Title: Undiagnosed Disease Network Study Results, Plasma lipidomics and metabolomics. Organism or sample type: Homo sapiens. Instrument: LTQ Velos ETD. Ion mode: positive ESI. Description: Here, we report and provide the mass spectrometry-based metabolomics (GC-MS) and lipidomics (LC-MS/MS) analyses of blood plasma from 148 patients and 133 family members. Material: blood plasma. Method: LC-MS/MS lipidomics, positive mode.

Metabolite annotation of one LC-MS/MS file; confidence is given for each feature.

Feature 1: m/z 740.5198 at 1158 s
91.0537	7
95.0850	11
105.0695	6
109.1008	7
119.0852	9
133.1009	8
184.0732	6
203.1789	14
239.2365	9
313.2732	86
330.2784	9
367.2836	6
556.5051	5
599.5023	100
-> The ion is C41H75NO8P+. Likely class: Glycerophospholipids. Confidence 1.00.
Annotated peaks: m/z 91.0537 C7H7+; m/z 95.0850 C7H11+; m/z 105.0695 C8H9+; m/z 109.1008 C8H13+; m/z 119.0852 C9H11+; m/z 133.1009 C10H13+; m/z 184.0732 C5H15NO4P+; m/z 203.1789 C15H23+; m/z 239.2365 C16H31O+; m/z 313.2732 C19H37O3+; m/z 330.2784 C22H36NO+; m/z 367.2836 C22H39O4+; m/z 599.5023 C39H67O4+

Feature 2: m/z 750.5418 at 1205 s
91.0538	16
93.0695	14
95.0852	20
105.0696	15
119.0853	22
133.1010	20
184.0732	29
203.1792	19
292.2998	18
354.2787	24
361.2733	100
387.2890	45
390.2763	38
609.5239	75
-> The ion is C43H77NO7P+. Likely class: Glycerophospholipids. Confidence 0.99.
Annotated peaks: m/z 91.0538 C7H7+; m/z 93.0695 C7H9+; m/z 95.0852 C7H11+; m/z 105.0696 C8H9+; m/z 119.0853 C9H11+; m/z 133.1010 C10H13+; m/z 184.0732 C5H15NO4P+; m/z 203.1792 C15H23+; m/z 292.2998 C20H38N+; m/z 354.2787 C24H36NO+; m/z 361.2733 C23H37O3+; m/z 387.2890 C25H39O3+; m/z 390.2763 C20H41NO4P+; m/z 609.5239 C41H69O3+

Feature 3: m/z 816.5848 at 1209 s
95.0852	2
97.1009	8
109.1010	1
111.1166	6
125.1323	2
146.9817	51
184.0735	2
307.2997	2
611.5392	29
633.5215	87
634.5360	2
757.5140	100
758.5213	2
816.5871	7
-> Likely formula C46H84NO7P ([M+Na]+, ion C46H84NNaO7P+). Likely class: Glycerophospholipids. Confidence 0.95.
Annotated peaks: m/z 97.1009 C7H13+; m/z 111.1166 C8H15+; m/z 146.9817 C2H5NaO4P+; m/z 611.5392 C41H71O3+; m/z 757.5140 C43H75NaO7P+; m/z 816.5871 precursor

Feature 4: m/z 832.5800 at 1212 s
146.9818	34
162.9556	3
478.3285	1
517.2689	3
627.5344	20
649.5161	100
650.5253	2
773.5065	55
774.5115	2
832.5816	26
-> The ion is C46H84NNaO8P+. Likely class: Glycerophospholipids. Confidence 0.91.
Annotated peaks: m/z 146.9818 C2H5NaO4P+; m/z 627.5344 C41H71O4+; m/z 773.5065 C43H75NaO8P+; m/z 832.5816 precursor

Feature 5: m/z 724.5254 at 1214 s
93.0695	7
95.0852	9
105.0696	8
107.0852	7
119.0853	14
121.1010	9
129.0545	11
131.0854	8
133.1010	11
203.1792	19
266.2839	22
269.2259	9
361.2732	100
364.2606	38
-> The ion is C41H75NO7P+. Likely class: Glycerophospholipids. Confidence 1.00.
Annotated peaks: m/z 93.0695 C7H9+; m/z 95.0852 C7H11+; m/z 105.0696 C8H9+; m/z 107.0852 C8H11+; m/z 119.0853 C9H11+; m/z 121.1010 C9H13+; m/z 129.0545 C6H9O3+; m/z 131.0854 C10H11+; m/z 133.1010 C10H13+; m/z 203.1792 C15H23+; m/z 266.2839 C18H36N+; m/z 269.2259 C20H29+; m/z 361.2732 C23H37O3+; m/z 364.2606 C18H39NO4P+

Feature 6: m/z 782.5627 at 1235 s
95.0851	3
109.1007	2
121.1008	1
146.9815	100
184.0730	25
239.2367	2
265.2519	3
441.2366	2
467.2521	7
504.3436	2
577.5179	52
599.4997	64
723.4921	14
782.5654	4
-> Lipid PC 34:1 (C42H82NO8P, [M+Na]+); chains and positions are not fixed. Confidence 0.97.
Annotated peaks: m/z 146.9815 C2H5NaO4P+; m/z 467.2521 C23H41NaO6P+; m/z 577.5179 C37H69O4+; m/z 599.4997 C37H68NaO4+; m/z 723.4921 C39H73NaO8P+; m/z 782.5654 precursor

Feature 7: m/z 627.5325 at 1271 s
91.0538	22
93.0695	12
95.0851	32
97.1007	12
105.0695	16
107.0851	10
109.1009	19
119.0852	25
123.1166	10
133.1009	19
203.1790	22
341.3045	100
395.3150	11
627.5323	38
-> The ion is C41H71O4+. Likely class: Glycerolipids. Confidence 0.96.
Annotated peaks: m/z 91.0538 C7H7+; m/z 93.0695 C7H9+; m/z 95.0851 C7H11+; m/z 97.1007 C7H13+; m/z 105.0695 C8H9+; m/z 107.0851 C8H11+; m/z 109.1009 C8H13+; m/z 119.0852 C9H11+; m/z 123.1166 C9H15+; m/z 133.1009 C10H13+; m/z 203.1790 C15H23+; m/z 341.3045 C21H41O3+; m/z 395.3150 C24H43O4+; m/z 627.5323 precursor

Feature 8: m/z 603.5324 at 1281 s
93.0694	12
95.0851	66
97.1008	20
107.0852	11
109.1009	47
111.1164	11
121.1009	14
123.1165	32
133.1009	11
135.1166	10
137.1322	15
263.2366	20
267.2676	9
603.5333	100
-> Likely formula C39H72O5 ([M+H-H2O]+, ion C39H71O4+). Likely class: Glycerolipids. Confidence 0.92.
Annotated peaks: m/z 93.0694 C7H9+; m/z 95.0851 C7H11+; m/z 97.1008 C7H13+; m/z 107.0852 C8H11+; m/z 109.1009 C8H13+; m/z 111.1164 C8H15+; m/z 121.1009 C9H13+; m/z 123.1165 C9H15+; m/z 133.1009 C10H13+; m/z 135.1166 C10H15+; m/z 137.1322 C10H17+; m/z 263.2366 C18H31O+; m/z 267.2676 C18H35O+; m/z 603.5333 precursor

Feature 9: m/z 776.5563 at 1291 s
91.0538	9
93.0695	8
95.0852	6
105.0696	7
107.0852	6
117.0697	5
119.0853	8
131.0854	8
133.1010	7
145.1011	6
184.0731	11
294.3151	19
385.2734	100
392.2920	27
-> The ion is C45H79NO7P+. Likely class: Glycerophospholipids. Confidence 1.00.
Annotated peaks: m/z 91.0538 C7H7+; m/z 93.0695 C7H9+; m/z 95.0852 C7H11+; m/z 105.0696 C8H9+; m/z 107.0852 C8H11+; m/z 117.0697 C9H9+; m/z 119.0853 C9H11+; m/z 131.0854 C10H11+; m/z 133.1010 C10H13+; m/z 145.1011 C11H13+; m/z 184.0731 C5H15NO4P+; m/z 294.3151 C20H40N+; m/z 385.2734 C25H37O3+; m/z 392.2920 C20H43NO4P+

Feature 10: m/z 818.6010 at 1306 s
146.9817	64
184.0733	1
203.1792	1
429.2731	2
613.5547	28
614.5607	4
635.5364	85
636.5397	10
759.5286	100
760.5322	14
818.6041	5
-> Likely formula C46H86NO7P ([M+Na]+, ion C46H86NNaO7P+). Likely class: Glycerophospholipids. Confidence 0.99.
Annotated peaks: m/z 146.9817 C2H5NaO4P+; m/z 613.5547 C41H73O3+; m/z 759.5286 C43H77NaO7P+; m/z 818.6041 precursor

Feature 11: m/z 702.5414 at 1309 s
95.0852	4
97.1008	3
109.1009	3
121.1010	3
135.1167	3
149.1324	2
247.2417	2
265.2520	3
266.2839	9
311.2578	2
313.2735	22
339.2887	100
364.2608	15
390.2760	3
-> Likely formula C39H76NO7P ([M+H]+, ion C39H77NO7P+). Likely class: Glycerophospholipids. Confidence 0.99.
Annotated peaks: m/z 266.2839 C18H36N+; m/z 313.2735 C19H37O3+; m/z 339.2887 C21H39O3+; m/z 364.2608 C18H39NO4P+

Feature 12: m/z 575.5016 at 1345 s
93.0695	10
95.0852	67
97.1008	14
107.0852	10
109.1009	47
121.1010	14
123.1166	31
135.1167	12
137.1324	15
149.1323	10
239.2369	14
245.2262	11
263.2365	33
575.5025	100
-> The ion is C37H67O4+. Likely class: Glycerolipids. Confidence 0.99.
Annotated peaks: m/z 93.0695 C7H9+; m/z 95.0852 C7H11+; m/z 97.1008 C7H13+; m/z 107.0852 C8H11+; m/z 109.1009 C8H13+; m/z 121.1010 C9H13+; m/z 123.1166 C9H15+; m/z 135.1167 C10H15+; m/z 137.1324 C10H17+; m/z 149.1323 C11H17+; m/z 239.2369 C16H31O+; m/z 245.2262 C18H29+; m/z 263.2365 C18H31O+; m/z 575.5025 precursor

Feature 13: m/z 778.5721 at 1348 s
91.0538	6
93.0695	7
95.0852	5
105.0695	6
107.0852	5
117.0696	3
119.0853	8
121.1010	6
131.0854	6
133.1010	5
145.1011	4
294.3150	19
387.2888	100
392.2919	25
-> The ion is C45H81NO7P+. Likely class: Glycerophospholipids. Confidence 1.00.
Annotated peaks: m/z 91.0538 C7H7+; m/z 93.0695 C7H9+; m/z 95.0852 C7H11+; m/z 105.0695 C8H9+; m/z 107.0852 C8H11+; m/z 119.0853 C9H11+; m/z 121.1010 C9H13+; m/z 131.0854 C10H11+; m/z 133.1010 C10H13+; m/z 294.3150 C20H40N+; m/z 387.2888 C25H39O3+; m/z 392.2919 C20H43NO4P+

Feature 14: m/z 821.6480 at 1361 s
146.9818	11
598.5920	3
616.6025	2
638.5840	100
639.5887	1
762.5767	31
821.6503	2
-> Likely formula C46H91N2O6P ([M+Na]+, ion C46H91N2NaO6P+). Likely class: Sphingolipids. Confidence 0.98.
Annotated peaks: m/z 146.9818 C2H5NaO4P+; m/z 762.5767 C43H82NNaO6P+; m/z 821.6503 precursor

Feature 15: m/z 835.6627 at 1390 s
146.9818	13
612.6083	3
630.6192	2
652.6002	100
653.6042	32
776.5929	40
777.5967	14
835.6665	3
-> Likely formula C47H93N2O6P ([M+Na]+, ion C47H93N2NaO6P+). Likely class: Sphingolipids. Confidence 0.95.
Annotated peaks: m/z 146.9818 C2H5NaO4P+; m/z 776.5929 C44H84NNaO6P+; m/z 835.6665 precursor

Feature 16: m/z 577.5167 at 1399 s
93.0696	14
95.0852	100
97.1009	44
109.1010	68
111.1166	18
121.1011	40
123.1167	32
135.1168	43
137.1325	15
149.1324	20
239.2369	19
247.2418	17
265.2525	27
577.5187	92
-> The ion is C37H69O4+. Likely class: Glycerolipids. Confidence 1.00.
Annotated peaks: m/z 93.0696 C7H9+; m/z 95.0852 C7H11+; m/z 97.1009 C7H13+; m/z 109.1010 C8H13+; m/z 111.1166 C8H15+; m/z 121.1011 C9H13+; m/z 123.1167 C9H15+; m/z 135.1168 C10H15+; m/z 137.1325 C10H17+; m/z 149.1324 C11H17+; m/z 239.2369 C16H31O+; m/z 247.2418 C18H31+; m/z 265.2525 C18H33O+; m/z 577.5187 precursor

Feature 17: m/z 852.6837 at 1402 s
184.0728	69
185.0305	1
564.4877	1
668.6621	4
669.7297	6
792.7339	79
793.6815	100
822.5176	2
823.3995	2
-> [M+H]+ of PC O-42:4, C50H94NO7P (rule-based lipid annotation).
Annotated peaks: m/z 184.0728 C5H15NO4P+; m/z 793.6815 C49H94O5P+

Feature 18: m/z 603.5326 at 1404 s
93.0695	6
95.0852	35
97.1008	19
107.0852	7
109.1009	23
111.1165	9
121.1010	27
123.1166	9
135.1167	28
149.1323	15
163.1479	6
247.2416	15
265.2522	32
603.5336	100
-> Likely formula C39H72O5 ([M+H-H2O]+, ion C39H71O4+). Likely class: Glycerolipids. Confidence 0.96.
Annotated peaks: m/z 93.0695 C7H9+; m/z 95.0852 C7H11+; m/z 97.1008 C7H13+; m/z 107.0852 C8H11+; m/z 109.1009 C8H13+; m/z 111.1165 C8H15+; m/z 121.1010 C9H13+; m/z 123.1166 C9H15+; m/z 135.1167 C10H15+; m/z 149.1323 C11H17+; m/z 163.1479 C12H19+; m/z 247.2416 C18H31+; m/z 265.2522 C18H33O+; m/z 603.5336 precursor

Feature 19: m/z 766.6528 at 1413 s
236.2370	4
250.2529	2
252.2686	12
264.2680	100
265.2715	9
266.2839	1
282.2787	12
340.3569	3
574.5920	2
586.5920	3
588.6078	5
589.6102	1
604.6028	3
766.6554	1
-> Likely formula C46H89NO8 ([M+H-H2O]+, ion C46H88NO7+). Likely class: Sphingolipids. Confidence 0.99.
Annotated peaks: m/z 236.2370 C16H30N+; m/z 252.2686 C17H34N+; m/z 264.2680 C18H34N+; m/z 282.2787 C18H36NO+; m/z 588.6078 C40H78NO+; m/z 766.6554 precursor

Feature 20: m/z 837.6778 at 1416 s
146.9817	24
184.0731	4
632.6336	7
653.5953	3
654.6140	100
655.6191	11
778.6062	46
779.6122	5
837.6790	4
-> Likely formula C47H95N2O6P ([M+Na]+, ion C47H95N2NaO6P+). Likely class: Sphingolipids. Confidence 0.99.
Annotated peaks: m/z 146.9817 C2H5NaO4P+; m/z 632.6336 C42H82NO2+; m/z 654.6140 C42H81NNaO2+; m/z 778.6062 C44H86NNaO6P+; m/z 837.6790 precursor
